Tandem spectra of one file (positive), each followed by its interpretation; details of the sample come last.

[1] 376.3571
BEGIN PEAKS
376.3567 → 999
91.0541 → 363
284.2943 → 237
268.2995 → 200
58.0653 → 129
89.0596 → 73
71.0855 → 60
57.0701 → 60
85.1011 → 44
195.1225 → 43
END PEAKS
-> The ion is C25H46NO+. Class: Benzene and substituted derivatives. (p = 1.00). Retention 7.2 min.
Ranked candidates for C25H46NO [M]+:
- CCCCCCCCCCCCCCCC(O)[N+](C)(C)Cc1ccccc1 (in silico) 9%
- CCCCCCCCCCCCC(O)CCC[N+](C)(C)Cc1ccccc1 (in silico) 5%
- benzyl-(2-hydroxyhexadecan-3-yl)-dimethylazanium, CCCCCCCCCCCCCC(C(C)O)[N+](C)(C)Cc1ccccc1 4%
- benzyl-(2-hydroxyhexadecyl)-dimethylazanium, CCCCCCCCCCCCCCC(O)C[N+](C)(C)Cc1ccccc1 3%
- other 79%
Fragment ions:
- 57.0701 = C4H9+
- 58.0653 = C3H8N+
- 71.0855 = C5H11+
- 85.1011 = C6H13+
- 91.0541 = C7H7+
- 268.2995 = C18H38N+
- 284.2943 = C18H38NO+ (loss of C7H8)
- 376.3567 = C25H46NO+ precursor

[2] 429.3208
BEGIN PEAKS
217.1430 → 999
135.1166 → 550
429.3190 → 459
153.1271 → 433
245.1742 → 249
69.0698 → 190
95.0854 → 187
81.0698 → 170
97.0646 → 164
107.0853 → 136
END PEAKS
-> C24H45O6+; most likely C24H44O6 as [M+H]+. No structure assigned. (p = 0.98). Retention 7.2 min.
Ranked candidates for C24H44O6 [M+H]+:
- O=C(O)CCCCCCCCCCCCOC(=O)CCCCCCCCCC(=O)O (in silico) 10%
- other 90%
Fragment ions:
- 69.0698 = C5H9+
- 81.0698 = C6H9+
- 95.0854 = C7H11+
- 97.0646 = C6H9O+
- 107.0853 = C8H11+
- 135.1166 = C10H15+
- 153.1271 = C10H17O+
- 217.1430 = C11H21O4+
- 245.1742 = C13H25O4+
- 429.3190 = C24H45O6+ precursor

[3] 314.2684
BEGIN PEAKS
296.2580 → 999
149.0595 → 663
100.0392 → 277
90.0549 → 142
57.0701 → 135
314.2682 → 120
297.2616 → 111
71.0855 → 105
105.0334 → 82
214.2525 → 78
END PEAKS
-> C18H36NO3+; most likely C18H35NO3 as [M+H]+. No structure assigned. (p = 0.92). Retention 7.3 min.
Ranked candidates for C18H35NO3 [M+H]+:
- 4-oxo-4-(tetradecylamino)butanoic acid, CCCCCCCCCCCCCCNC(=O)CCC(=O)O 16%
- other 84%
Fragment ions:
- 57.0701 = C4H9+
- 71.0855 = C5H11+
- 90.0549 = C3H8NO2+
- 100.0392 = C4H6NO2+
- 105.0334 = C7H5O+
- 214.2525 = C14H32N+
- 296.2580 = C18H34NO2+ (loss of H2O)
- 314.2682 = C18H36NO3+ precursor

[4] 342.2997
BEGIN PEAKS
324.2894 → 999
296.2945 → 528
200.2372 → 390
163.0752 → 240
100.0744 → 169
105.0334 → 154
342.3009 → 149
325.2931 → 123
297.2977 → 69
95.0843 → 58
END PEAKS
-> C20H40NO3+; most likely C20H39NO3 as [M+H]+. No structure assigned. (p = 0.95). Retention 7.3 min.
Fragment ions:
- 105.0334 = C7H5O+
- 200.2372 = C13H30N+
- 296.2945 = C19H38NO+ (loss of CH2O2)
- 324.2894 = C20H38NO2+ (loss of H2O)
- 342.3009 = C20H40NO3+ precursor

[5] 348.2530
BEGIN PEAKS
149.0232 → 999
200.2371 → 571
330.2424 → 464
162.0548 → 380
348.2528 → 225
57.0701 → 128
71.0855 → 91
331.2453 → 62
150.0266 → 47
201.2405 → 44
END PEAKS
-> The ion is C21H34NO3+. (p = 1.00). Retention 7.3 min.
Fragment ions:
- 57.0701 = C4H9+
- 71.0855 = C5H11+
- 149.0232 = C8H5O3+
- 162.0548 = C9H8NO2+
- 200.2371 = C13H30N+
- 330.2424 = C21H32NO2+ (loss of H2O)
- 348.2528 = C21H34NO3+ precursor

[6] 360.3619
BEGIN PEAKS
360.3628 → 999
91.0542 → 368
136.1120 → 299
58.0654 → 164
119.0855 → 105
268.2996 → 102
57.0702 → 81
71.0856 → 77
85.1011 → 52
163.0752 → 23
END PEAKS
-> The ion is C25H46N+. (p = 1.00). Retention 7.3 min.
Fragment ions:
- 57.0702 = C4H9+
- 58.0654 = C3H8N+
- 71.0856 = C5H11+
- 85.1011 = C6H13+
- 91.0542 = C7H7+
- 119.0855 = C9H11+
- 136.1120 = C9H14N+
- 268.2996 = C18H38N+ (loss of C7H8)
- 360.3628 = C25H46N+ precursor

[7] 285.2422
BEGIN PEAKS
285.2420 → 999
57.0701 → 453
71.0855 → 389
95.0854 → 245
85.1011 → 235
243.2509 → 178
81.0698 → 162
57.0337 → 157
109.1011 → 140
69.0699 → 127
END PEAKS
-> The ion is C17H33O3+. Class: Glycerolipids. (p = 1.00). Retention 7.4 min.
Fragment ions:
- 57.0337 = C3H5O+
- 57.0701 = C4H9+
- 69.0699 = C5H9+
- 71.0855 = C5H11+
- 81.0698 = C6H9+
- 85.1011 = C6H13+
- 95.0854 = C7H11+
- 109.1011 = C8H13+
- 285.2420 = C17H33O3+ precursor

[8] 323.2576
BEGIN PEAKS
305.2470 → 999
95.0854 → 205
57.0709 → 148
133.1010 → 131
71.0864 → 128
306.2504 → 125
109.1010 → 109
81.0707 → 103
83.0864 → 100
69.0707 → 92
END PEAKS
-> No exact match. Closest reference: FA 20:3 ([M+H-H2O]+ 289.2526), shifted by +34.0055 (+H2O2). That gives C20H35O3+. The formula is firmer than the structure. Retention 7.5 min.
Fragment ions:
- 69.0707 = C5H9+
- 71.0864 = C5H11+
- 81.0707 = C6H9+
- 83.0864 = C6H11+
- 95.0854 = C7H11+
- 109.1010 = C8H13+
- 133.1010 = C10H13+
- 305.2470 = C20H33O2+ (loss of H2O)

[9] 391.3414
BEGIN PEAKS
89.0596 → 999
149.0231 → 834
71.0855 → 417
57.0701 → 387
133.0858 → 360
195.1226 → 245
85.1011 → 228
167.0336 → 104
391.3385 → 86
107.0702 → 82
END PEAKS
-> C22H47O5+; most likely C22H46O5 as [M+H]+. No structure assigned. (p = 0.97). Retention 7.5 min.
Ranked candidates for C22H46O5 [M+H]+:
- 2-[2-[2-(2-tetradecoxyethoxy)ethoxy]ethoxy]ethanol, CCCCCCCCCCCCCCOCCOCCOCCOCCO 46%
- other 54%
Fragment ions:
- 57.0701 = C4H9+
- 71.0855 = C5H11+
- 85.1011 = C6H13+
- 107.0702 = C4H11O3+
- 195.1226 = C8H19O5+
- 391.3385 = C22H47O5+ precursor

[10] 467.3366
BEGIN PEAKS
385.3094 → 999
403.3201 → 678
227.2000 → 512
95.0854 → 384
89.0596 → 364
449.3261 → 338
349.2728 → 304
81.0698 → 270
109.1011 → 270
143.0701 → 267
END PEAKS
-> Best ion formula, uncertain: C27H47O6+. (p = 0.89). Retention 7.6 min.
Fragment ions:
- 81.0698 = C6H9+
- 95.0854 = C7H11+
- 109.1011 = C8H13+
- 143.0701 = C7H11O3+
- 227.2000 = C14H27O2+
- 349.2728 = C22H37O3+
- 385.3094 = C26H41O2+ (loss of CH6O4)
- 403.3201 = C26H43O3+ (loss of CH2O2 + H2O)
- 449.3261 = C27H45O5+ (loss of H2O)

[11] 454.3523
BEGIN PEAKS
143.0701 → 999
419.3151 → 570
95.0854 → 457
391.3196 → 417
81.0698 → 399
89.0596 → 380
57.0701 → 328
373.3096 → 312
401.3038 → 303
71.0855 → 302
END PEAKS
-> C26H48NO5+; most likely C26H44O5 as [M+NH4]+. No structure assigned. (p = 0.94). Retention 7.7 min.
Ranked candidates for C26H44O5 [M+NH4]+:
- CCCCCCCCC=CCCCCCCCC=C1CC(CO)(COC(C)=O)OC1=O 8%
- stolonic acid B, CCCCC=CC=CCCCCCCCCC1CCC(C2CCC(CC(=O)O)OO2)O1 7%
- other 85%
Fragment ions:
- 57.0701 = C4H9+
- 71.0855 = C5H11+
- 81.0698 = C6H9+
- 95.0854 = C7H11+
- 143.0701 = C7H11O3+
- 373.3096 = C25H41O2+ (loss of CH7NO3)
- 391.3196 = C25H43O3+ (loss of CH5NO2)
- 401.3038 = C26H41O3+ (loss of 2 H2O + NH3)
- 419.3151 = C26H43O4+ (loss of H2O + NH3)

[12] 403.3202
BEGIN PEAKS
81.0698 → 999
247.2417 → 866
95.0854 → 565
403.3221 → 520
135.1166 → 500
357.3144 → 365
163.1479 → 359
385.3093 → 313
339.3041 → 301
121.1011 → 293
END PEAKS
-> The ion is C26H43O3+. (p = 1.00). Retention 7.7 min.
Fragment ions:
- 81.0698 = C6H9+
- 95.0854 = C7H11+
- 121.1011 = C9H13+
- 135.1166 = C10H15+
- 163.1479 = C12H19+
- 247.2417 = C18H31+
- 339.3041 = C25H39+ (loss of CH2O2 + H2O)
- 357.3144 = C25H41O+ (loss of CH2O2)
- 385.3093 = C26H41O2+ (loss of H2O)
- 403.3221 = C26H43O3+ precursor

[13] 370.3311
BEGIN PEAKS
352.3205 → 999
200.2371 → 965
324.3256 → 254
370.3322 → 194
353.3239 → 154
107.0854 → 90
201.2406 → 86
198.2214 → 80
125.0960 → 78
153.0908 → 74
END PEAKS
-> C22H44NO3+; most likely C22H43NO3 as [M+H]+. No structure assigned. Class: Fatty Acyls. (p = 0.98). Retention 7.7 min.
Fragment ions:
- 107.0854 = C8H11+
- 125.0960 = C8H13O+
- 153.0908 = C9H13O2+
- 198.2214 = C13H28N+
- 200.2371 = C13H30N+
- 324.3256 = C21H42NO+ (loss of CH2O2)
- 352.3205 = C22H42NO2+ (loss of H2O)
- 370.3322 = C22H44NO3+ precursor

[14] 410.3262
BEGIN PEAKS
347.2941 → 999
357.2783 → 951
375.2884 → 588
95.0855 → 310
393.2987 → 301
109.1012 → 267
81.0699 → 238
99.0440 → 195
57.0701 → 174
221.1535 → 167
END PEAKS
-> C24H44NO4+; most likely C24H40O4 as [M+NH4]+. No structure assigned. (p = 0.99). Retention 7.8 min.
Fragment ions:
- 57.0701 = C4H9+
- 81.0699 = C6H9+
- 95.0855 = C7H11+
- 99.0440 = C5H7O2+
- 109.1012 = C8H13+
- 221.1535 = C14H21O2+
- 347.2941 = C23H39O2+ (loss of CH5NO2)
- 357.2783 = C24H37O2+ (loss of 2 H2O + NH3)
- 375.2884 = C24H39O3+ (loss of H2O + NH3)
- 393.2987 = C24H41O4+ (loss of NH3)

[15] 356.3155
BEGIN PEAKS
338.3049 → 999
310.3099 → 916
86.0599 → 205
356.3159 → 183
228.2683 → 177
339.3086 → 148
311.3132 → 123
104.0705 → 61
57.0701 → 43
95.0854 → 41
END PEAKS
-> C21H42NO3+; most likely C21H41NO3 as [M+H]+. No structure assigned. (p = 0.97). Retention 7.8 min.
Ranked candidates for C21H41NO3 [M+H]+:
- CCCCCCCCCCCCCCCNC(=O)CCCCC(=O)O (in silico) 22%
- other 78%
Fragment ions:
- 57.0701 = C4H9+
- 86.0599 = C4H8NO+
- 95.0854 = C7H11+
- 104.0705 = C4H10NO2+
- 228.2683 = C15H34N+
- 310.3099 = C20H40NO+ (loss of CH2O2)
- 338.3049 = C21H40NO2+ (loss of H2O)
- 356.3159 = C21H42NO3+ precursor

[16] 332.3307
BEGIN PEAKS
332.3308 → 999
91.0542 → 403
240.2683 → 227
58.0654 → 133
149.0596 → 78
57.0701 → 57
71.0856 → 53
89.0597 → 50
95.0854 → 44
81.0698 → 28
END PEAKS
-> Benzyl-dimethyl-tetradecylammonium, CCCCCCCCCCCCCC[N+](C)(C)Cc1ccccc1 or a close isomer (C23H42N, [M]+). Class: Benzene and substituted derivatives. (p = 0.95). Retention 7.8 min.
Ranked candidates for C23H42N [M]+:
- Benzyl-dimethyl-tetradecylammonium, CCCCCCCCCCCCCC[N+](C)(C)Cc1ccccc1 95%
- other 5%
Fragment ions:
- 57.0701 = C4H9+
- 58.0654 = C3H8N+
- 71.0856 = C5H11+
- 81.0698 = C6H9+
- 91.0542 = C7H7+
- 95.0854 = C7H11+
- 240.2683 = C16H34N+ (loss of C7H8)
- 332.3308 = C23H42N+ precursor

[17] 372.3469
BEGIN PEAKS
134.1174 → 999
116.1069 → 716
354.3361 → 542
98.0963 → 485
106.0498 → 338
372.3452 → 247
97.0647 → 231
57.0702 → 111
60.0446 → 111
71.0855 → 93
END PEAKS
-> C22H46NO3+; most likely C22H45NO3 as [M+H]+. No structure assigned. Class: Fatty Acyls. (p = 0.94). Retention 7.8 min.
Ranked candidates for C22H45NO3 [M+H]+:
- N,N-bis(2-hydroxypropyl)hexadecanamide, CCCCCCCCCCCCCCCC(=O)N(CC(C)O)CC(C)O 47%
- other 53%
Fragment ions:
- 57.0702 = C4H9+
- 60.0446 = C2H6NO+
- 71.0855 = C5H11+
- 97.0647 = C6H9O+
- 98.0963 = C6H12N+
- 106.0498 = C3H8NO3+
- 116.1069 = C6H14NO+
- 134.1174 = C6H16NO2+
- 354.3361 = C22H44NO2+ (loss of H2O)
- 372.3452 = C22H46NO3+ precursor

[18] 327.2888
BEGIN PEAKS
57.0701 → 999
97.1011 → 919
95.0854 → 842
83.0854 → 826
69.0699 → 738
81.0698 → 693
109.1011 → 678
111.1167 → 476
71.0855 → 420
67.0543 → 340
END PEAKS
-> The ion is C20H39O3+. (p = 0.99). Retention 7.9 min.
Fragment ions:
- 57.0701 = C4H9+
- 67.0543 = C5H7+
- 69.0699 = C5H9+
- 71.0855 = C5H11+
- 81.0698 = C6H9+
- 83.0854 = C6H11+
- 95.0854 = C7H11+
- 97.1011 = C7H13+
- 109.1011 = C8H13+
- 111.1167 = C8H15+

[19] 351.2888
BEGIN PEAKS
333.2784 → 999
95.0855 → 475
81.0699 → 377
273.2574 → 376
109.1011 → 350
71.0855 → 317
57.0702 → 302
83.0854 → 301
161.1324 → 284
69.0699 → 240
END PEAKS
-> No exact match. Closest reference: FA 18:2 ([M+H]+ 281.2475), shifted by +70.0419 (+C4H6O). Likely C22H38O3, observed as [M+H]+. The formula is firmer than the structure. Retention 7.9 min.
Fragment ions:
- 57.0702 = C4H9+
- 69.0699 = C5H9+
- 71.0855 = C5H11+
- 81.0699 = C6H9+
- 83.0854 = C6H11+
- 95.0855 = C7H11+
- 109.1011 = C8H13+
- 161.1324 = C12H17+
- 333.2784 = C22H37O2+ (loss of H2O)

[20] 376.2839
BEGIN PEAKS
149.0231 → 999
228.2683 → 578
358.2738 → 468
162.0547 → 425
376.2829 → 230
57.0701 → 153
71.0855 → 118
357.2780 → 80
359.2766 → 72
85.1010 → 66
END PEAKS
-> The ion is C23H38NO3+. (p = 0.99). Retention 8.0 min.
Fragment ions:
- 57.0701 = C4H9+
- 71.0855 = C5H11+
- 85.1010 = C6H13+
- 149.0231 = C8H5O3+
- 162.0547 = C9H8NO2+
- 228.2683 = C15H34N+
- 358.2738 = C23H36NO2+ (loss of H2O)
- 376.2829 = C23H38NO3+ precursor

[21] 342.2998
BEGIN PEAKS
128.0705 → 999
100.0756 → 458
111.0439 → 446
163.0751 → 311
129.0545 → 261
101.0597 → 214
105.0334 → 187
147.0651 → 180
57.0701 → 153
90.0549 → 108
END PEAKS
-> C20H40NO3+; most likely C20H39NO3 as [M+H]+. No structure assigned. Class: Fatty Acyls. (p = 0.94). Retention 8.0 min.
Ranked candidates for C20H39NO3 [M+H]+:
- CCCCCCCCCCCCCCOC(=O)CCCCC(N)=O (in silico) 7%
- CCCCCCCCCCCCCCNC(=O)CCCCC(=O)O (in silico) 3%
- other 90%
Fragment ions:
- 57.0701 = C4H9+
- 90.0549 = C3H8NO2+
- 100.0756 = C5H10NO+
- 101.0597 = C5H9O2+
- 105.0334 = C7H5O+
- 111.0439 = C6H7O2+
- 128.0705 = C6H10NO2+
- 129.0545 = C6H9O3+

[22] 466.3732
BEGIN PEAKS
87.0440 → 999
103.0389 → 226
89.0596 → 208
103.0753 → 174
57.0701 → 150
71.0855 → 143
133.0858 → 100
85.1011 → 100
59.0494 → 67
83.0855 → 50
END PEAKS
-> Best ion formula, uncertain: C24H52NO7+. (p = 0.64). Retention 8.0 min.
Ranked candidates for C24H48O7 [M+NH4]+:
- CCCCCCCCCCCCCCOCCOCCOCCOCCOCC(=O)O 26%
- CCCCCCCCCCCCOCCOCCOCCOCCOCCOC(C)=O 5%
- other 69%
Fragment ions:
- 57.0701 = C4H9+
- 59.0494 = C3H7O+
- 71.0855 = C5H11+
- 83.0855 = C6H11+
- 85.1011 = C6H13+
- 87.0440 = C4H7O2+
- 103.0389 = C4H7O3+
- 103.0753 = C5H11O2+

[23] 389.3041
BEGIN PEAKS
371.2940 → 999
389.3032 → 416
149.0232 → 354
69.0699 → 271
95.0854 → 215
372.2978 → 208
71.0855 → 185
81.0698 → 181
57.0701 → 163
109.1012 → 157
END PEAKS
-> The ion is C25H41O3+. (p = 1.00). Retention 8.1 min.
Fragment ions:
- 57.0701 = C4H9+
- 69.0699 = C5H9+
- 71.0855 = C5H11+
- 81.0698 = C6H9+
- 95.0854 = C7H11+
- 109.1012 = C8H13+
- 149.0232 = C8H5O3+
- 371.2940 = C25H39O2+ (loss of H2O)
- 389.3032 = C25H41O3+ precursor

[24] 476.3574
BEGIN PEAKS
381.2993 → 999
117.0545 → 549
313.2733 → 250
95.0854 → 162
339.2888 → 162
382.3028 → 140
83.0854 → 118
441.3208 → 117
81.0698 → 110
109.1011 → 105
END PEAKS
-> C25H50NO7+; most likely C25H46O7 as [M+NH4]+. No structure assigned. (p = 0.95). Retention 8.1 min.
Ranked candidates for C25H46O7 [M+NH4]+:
- CCCCCCCCCCCCCCCC(CC(=O)OC(CO)COC(C)=O)OC(C)=O 9%
- other 91%
Fragment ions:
- 81.0698 = C6H9+
- 83.0854 = C6H11+
- 95.0854 = C7H11+
- 109.1011 = C8H13+
- 117.0545 = C5H9O3+
- 313.2733 = C19H37O3+
- 339.2888 = C21H39O3+
- 381.2993 = C23H41O4+ (loss of C2H9NO3)
- 441.3208 = C25H45O6+ (loss of H2O + NH3)

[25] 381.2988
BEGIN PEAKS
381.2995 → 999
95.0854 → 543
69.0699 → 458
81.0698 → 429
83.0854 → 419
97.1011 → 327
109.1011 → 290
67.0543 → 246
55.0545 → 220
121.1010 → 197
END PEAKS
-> The ion is C23H41O4+. (p = 1.00) Possibly an in-source product of scan 24. Retention 8.1 min.
Fragment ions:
- 55.0545 = C4H7+
- 67.0543 = C5H7+
- 69.0699 = C5H9+
- 81.0698 = C6H9+
- 83.0854 = C6H11+
- 95.0854 = C7H11+
- 97.1011 = C7H13+
- 109.1011 = C8H13+
- 121.1010 = C9H13+
- 381.2995 = C23H41O4+ precursor

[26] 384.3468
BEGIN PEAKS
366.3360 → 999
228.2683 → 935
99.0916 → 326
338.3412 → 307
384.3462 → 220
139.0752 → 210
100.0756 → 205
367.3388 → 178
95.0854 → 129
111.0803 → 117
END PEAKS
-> C23H46NO3+; most likely C23H45NO3 as [M+H]+. No structure assigned. Class: Fatty Acyls. (p = 0.99). Retention 8.2 min.
Ranked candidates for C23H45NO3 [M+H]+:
- CCCCCCCCCCCCCCCNC(=O)CCCCCCC(=O)O (in silico) 13%
- other 87%
Fragment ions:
- 95.0854 = C7H11+
- 100.0756 = C5H10NO+
- 111.0803 = C7H11O+
- 139.0752 = C8H11O2+
- 228.2683 = C15H34N+
- 338.3412 = C22H44NO+ (loss of CH2O2)
- 366.3360 = C23H44NO2+ (loss of H2O)
- 384.3462 = C23H46NO3+ precursor

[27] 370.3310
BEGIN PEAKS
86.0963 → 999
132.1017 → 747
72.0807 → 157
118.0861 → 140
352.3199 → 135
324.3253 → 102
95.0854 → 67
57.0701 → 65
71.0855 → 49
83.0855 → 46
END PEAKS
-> C22H44NO3+; most likely C22H43NO3 as [M+H]+. No structure assigned. (p = 0.97). Retention 8.3 min.
Ranked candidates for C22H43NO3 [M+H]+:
- Leu-C16:0, CCCCCCCCCCCCCCCC(=O)NC(CC(C)C)C(=O)O 30%
- N-Palmitoyl isoleucine, CCCCCCCCCCCCCCCC(=O)NC(C(=O)O)C(C)CC 9%
- other 61%
Fragment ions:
- 57.0701 = C4H9+
- 71.0855 = C5H11+
- 72.0807 = C4H10N+
- 83.0855 = C6H11+
- 86.0963 = C5H12N+
- 95.0854 = C7H11+
- 118.0861 = C5H12NO2+
- 132.1017 = C6H14NO2+
- 324.3253 = C21H42NO+ (loss of CH2O2)
- 352.3199 = C22H42NO2+ (loss of H2O)

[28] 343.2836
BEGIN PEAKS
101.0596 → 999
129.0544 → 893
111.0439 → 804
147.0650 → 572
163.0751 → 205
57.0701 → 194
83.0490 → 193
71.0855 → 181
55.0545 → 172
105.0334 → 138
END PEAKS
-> C20H39O4+; most likely C20H38O4 as [M+H]+. No structure assigned. Class: Fatty Acyls. (p = 0.99). Retention 8.5 min.
Ranked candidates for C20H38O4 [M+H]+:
- 6-oxo-6-tetradecoxyhexanoic acid, CCCCCCCCCCCCCCOC(=O)CCCCC(=O)O 45%
- 6-(12-methyltridecoxy)-6-oxohexanoic acid, CC(C)CCCCCCCCCCCOC(=O)CCCCC(=O)O 5%
- other 50%
Fragment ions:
- 55.0545 = C4H7+
- 57.0701 = C4H9+
- 71.0855 = C5H11+
- 83.0490 = C5H7O+
- 101.0596 = C5H9O2+
- 105.0334 = C7H5O+
- 111.0439 = C6H7O2+
- 129.0544 = C6H9O3+
- 147.0650 = C6H11O4+

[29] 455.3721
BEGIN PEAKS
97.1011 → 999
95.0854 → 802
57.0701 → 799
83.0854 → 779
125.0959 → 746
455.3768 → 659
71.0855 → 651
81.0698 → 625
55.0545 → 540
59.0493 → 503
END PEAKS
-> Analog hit: MG 24:1 | [M+H]+ | delta +13.9793 | +O -H2. That gives C27H50O5 ([M+H]+). The scaffold is a hypothesis. Retention 8.6 min.
Fragment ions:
- 55.0545 = C4H7+
- 57.0701 = C4H9+
- 71.0855 = C5H11+
- 81.0698 = C6H9+
- 83.0854 = C6H11+
- 95.0854 = C7H11+
- 97.1011 = C7H13+
- 125.0959 = C8H13O+
- 455.3768 = C27H51O5+ precursor

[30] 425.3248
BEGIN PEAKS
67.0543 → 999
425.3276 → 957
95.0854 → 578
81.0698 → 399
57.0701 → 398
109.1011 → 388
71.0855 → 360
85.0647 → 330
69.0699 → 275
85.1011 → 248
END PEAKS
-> The ion is C25H45O5+. (p = 0.99). Retention 8.6 min.
Fragment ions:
- 57.0701 = C4H9+
- 67.0543 = C5H7+
- 69.0699 = C5H9+
- 71.0855 = C5H11+
- 81.0698 = C6H9+
- 85.0647 = C5H9O+
- 85.1011 = C6H13+
- 95.0854 = C7H11+
- 109.1011 = C8H13+
- 425.3276 = C25H45O5+ precursor

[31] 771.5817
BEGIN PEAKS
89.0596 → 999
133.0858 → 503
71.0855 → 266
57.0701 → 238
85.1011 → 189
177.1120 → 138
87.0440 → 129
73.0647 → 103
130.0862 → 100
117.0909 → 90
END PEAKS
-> The ion is C40H83O13+. Class: Organooxygen compounds. (p = 0.99). Retention 8.6 min.
Fragment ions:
- 57.0701 = C4H9+
- 71.0855 = C5H11+
- 73.0647 = C4H9O+
- 85.1011 = C6H13+
- 87.0440 = C4H7O2+
- 89.0596 = C4H9O2+
- 117.0909 = C6H13O2+
- 133.0858 = C6H13O3+
- 177.1120 = C8H17O4+

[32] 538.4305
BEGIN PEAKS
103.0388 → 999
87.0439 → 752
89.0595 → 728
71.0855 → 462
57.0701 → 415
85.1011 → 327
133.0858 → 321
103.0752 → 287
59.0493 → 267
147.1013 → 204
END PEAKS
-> C28H60NO8+; most likely C28H56O8 as [M+NH4]+. No structure assigned. (p = 0.97). Retention 8.7 min.
Fragment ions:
- 57.0701 = C4H9+
- 59.0493 = C3H7O+
- 71.0855 = C5H11+
- 85.1011 = C6H13+
- 87.0439 = C4H7O2+
- 103.0388 = C4H7O3+
- 103.0752 = C5H11O2+
- 147.1013 = C7H15O3+

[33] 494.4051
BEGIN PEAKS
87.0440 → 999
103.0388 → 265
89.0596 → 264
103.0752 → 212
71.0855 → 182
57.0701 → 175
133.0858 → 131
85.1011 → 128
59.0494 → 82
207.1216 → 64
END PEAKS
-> C26H56NO7+; most likely C26H52O7 as [M+NH4]+. No structure assigned. (p = 0.92). Retention 8.7 min.
Ranked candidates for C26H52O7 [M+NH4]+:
- CCCCCCCCCCCCCCCCOCCOCCOCCOCCOCC(=O)O 16%
- other 84%
Fragment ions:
- 57.0701 = C4H9+
- 59.0494 = C3H7O+
- 71.0855 = C5H11+
- 85.1011 = C6H13+
- 87.0440 = C4H7O2+
- 103.0388 = C4H7O3+
- 103.0752 = C5H11O2+
- 207.1216 = C9H19O5+

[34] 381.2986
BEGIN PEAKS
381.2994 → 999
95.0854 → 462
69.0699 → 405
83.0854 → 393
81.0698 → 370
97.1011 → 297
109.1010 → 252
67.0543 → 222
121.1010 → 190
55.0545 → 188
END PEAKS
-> The ion is C23H41O4+. (p = 1.00). Retention 8.7 min.
Fragment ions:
- 55.0545 = C4H7+
- 67.0543 = C5H7+
- 69.0699 = C5H9+
- 81.0698 = C6H9+
- 83.0854 = C6H11+
- 95.0854 = C7H11+
- 97.1011 = C7H13+
- 109.1010 = C8H13+
- 121.1010 = C9H13+
- 381.2994 = C23H41O4+ precursor

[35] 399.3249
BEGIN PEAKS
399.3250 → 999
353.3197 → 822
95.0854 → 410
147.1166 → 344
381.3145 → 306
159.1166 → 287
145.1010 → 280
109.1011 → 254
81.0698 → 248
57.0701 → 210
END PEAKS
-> The ion is C27H43O2+. (p = 1.00). Retention 8.7 min.
Fragment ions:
- 57.0701 = C4H9+
- 81.0698 = C6H9+
- 95.0854 = C7H11+
- 109.1011 = C8H13+
- 145.1010 = C11H13+
- 147.1166 = C11H15+
- 159.1166 = C12H15+
- 353.3197 = C26H41+ (loss of CH2O2)
- 381.3145 = C27H41O+ (loss of H2O)
- 399.3250 = C27H43O2+ precursor

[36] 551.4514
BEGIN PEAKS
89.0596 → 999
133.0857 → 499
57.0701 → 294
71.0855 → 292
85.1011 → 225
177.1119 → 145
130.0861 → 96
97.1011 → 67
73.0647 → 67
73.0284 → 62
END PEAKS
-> The ion is C30H63O8+. Class: Organooxygen compounds. (p = 0.97). Retention 8.8 min.
Fragment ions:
- 57.0701 = C4H9+
- 71.0855 = C5H11+
- 73.0284 = C3H5O2+
- 73.0647 = C4H9O+
- 85.1011 = C6H13+
- 97.1011 = C7H13+

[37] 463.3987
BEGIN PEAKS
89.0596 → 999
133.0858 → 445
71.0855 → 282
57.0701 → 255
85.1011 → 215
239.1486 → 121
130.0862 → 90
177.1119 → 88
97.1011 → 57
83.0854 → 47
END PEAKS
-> C26H55O6+; most likely C26H54O6 as [M+H]+. No structure assigned. Class: Organooxygen compounds. (p = 0.95). Retention 8.8 min.
Ranked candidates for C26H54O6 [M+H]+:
- 2-[2-[2-[2-(2-hexadecoxyethoxy)ethoxy]ethoxy]ethoxy]ethanol, CCCCCCCCCCCCCCCCOCCOCCOCCOCCOCCO 49%
- other 51%
Fragment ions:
- 57.0701 = C4H9+
- 71.0855 = C5H11+
- 83.0854 = C6H11+
- 85.1011 = C6H13+
- 97.1011 = C7H13+
- 239.1486 = C10H23O6+

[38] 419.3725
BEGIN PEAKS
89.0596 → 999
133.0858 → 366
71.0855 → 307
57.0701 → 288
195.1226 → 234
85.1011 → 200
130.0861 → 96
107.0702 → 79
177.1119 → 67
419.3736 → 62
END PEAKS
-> C24H51O5+; most likely C24H50O5 as [M+H]+. No structure assigned. Class: Organooxygen compounds. (p = 0.98). Retention 8.8 min.
Ranked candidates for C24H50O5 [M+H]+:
- 2-[2-[2-(2-hexadecoxyethoxy)ethoxy]ethoxy]ethanol, CCCCCCCCCCCCCCCCOCCOCCOCCOCCO 49%
- other 51%
Fragment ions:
- 57.0701 = C4H9+
- 71.0855 = C5H11+
- 85.1011 = C6H13+
- 107.0702 = C4H11O3+
- 195.1226 = C8H19O5+
- 419.3736 = C24H51O5+ precursor

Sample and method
Source given for the study: built environment
Instrument: Q Exactive
Study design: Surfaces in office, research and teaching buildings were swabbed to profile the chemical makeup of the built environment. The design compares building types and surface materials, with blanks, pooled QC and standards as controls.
Material: metal surface swab
Setting: research building
Method: C18 positive ESI Q Exactive Plus
Extract: 50% ethanol
Surface location: door_handle_lab
Project: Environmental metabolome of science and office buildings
